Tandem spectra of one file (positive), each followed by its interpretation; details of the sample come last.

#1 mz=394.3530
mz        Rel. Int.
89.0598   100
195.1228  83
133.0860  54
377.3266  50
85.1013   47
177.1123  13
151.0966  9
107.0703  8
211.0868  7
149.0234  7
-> Likely formula C21H44O5 ([M+NH4]+, ion C21H48NO5+). RT 10.9 min.
Peaks:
  85.1013: C6H13+
  107.0703: C4H11O3+
  151.0966: C6H15O4+
  195.1228: C8H19O5+ loss of C13H29N
  377.3266: C21H45O5+ loss of NH3
Candidates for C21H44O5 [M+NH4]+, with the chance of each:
  2-[2-[2-(2-tridecoxyethoxy)ethoxy]ethoxy]ethanol, CCCCCCCCCCCCCOCCOCCOCCOCCO (13%)
  2-[2-[2-(2-tridecan-7-yloxyethoxy)ethoxy]ethoxy]ethanol, CCCCCCC(CCCCCC)OCCOCCOCCOCCO (6%)
  CCCCCCCCCCCC(C)OCCOCCOCCOCCO (in silico) (4%)
  something else (77%)

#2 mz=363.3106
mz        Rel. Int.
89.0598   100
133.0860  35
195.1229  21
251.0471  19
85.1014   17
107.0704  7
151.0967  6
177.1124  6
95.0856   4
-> The ion is C20H43O5+. RT 10.9 min.
Peaks:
  85.1014: C6H13+
  95.0856: C7H11+
  107.0704: C4H11O3+
  151.0967: C6H15O4+
  195.1229: C8H19O5+ loss of C12H24

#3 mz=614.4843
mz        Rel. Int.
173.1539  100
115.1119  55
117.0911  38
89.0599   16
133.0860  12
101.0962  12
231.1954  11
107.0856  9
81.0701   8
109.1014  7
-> Likely formula C31H64O10 ([M+NH4]+, ion C31H68NO10+). RT 10.8 min.
Peaks:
  81.0701: C6H9+
  89.0599: C4H9O2+
  101.0962: C6H13O+
  107.0856: C8H11+
  109.1014: C8H13+
  115.1119: C7H15O+
  117.0911: C6H13O2+
  133.0860: C6H13O3+
  173.1539: C10H21O2+
  231.1954: C13H27O3+
Candidates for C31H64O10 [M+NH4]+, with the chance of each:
  CCCCOCC(C)OCC(C)OCC(C)OCC(C)OCC(C)OCC(C)OCC(C)OCC(C)OCC(C)O (43%)
  CCCCOC(C)COC(C)COC(C)COC(C)COC(C)COC(C)COC(C)COC(C)COC(C)CO (14%)
  something else (43%)

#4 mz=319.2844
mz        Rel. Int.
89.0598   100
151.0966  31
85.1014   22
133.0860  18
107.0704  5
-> Putatively Triethylene Glycol Monododecyl Ether (C18H38O4, [M+H]+): C(O)COCCOCCOCCCCCCCCCCCC Branching and double-bond position are not determined by this spectrum. RT 10.9 min.
Peaks:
  85.1014: C6H13+
  107.0704: C4H11O3+
  151.0966: C6H15O4+ loss of C12H24

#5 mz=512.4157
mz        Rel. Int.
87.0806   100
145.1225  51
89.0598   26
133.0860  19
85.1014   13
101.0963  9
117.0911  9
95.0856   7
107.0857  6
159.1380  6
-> Likely formula C26H54O8 ([M+NH4]+, ion C26H58NO8+). RT 10.9 min.
Peaks:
  85.1014: C6H13+
  87.0806: C5H11O+
  89.0598: C4H9O2+
  95.0856: C7H11+
  101.0963: C6H13O+
  107.0857: C8H11+
  117.0911: C6H13O2+
  133.0860: C6H13O3+
  145.1225: C8H17O2+
  159.1380: C9H19O2+

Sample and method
Source given for the study: environmental samples
Instrument: Q Exactive
Preparation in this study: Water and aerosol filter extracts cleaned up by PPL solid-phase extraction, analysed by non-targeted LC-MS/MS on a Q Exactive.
Material: aerosol filter extract
Title: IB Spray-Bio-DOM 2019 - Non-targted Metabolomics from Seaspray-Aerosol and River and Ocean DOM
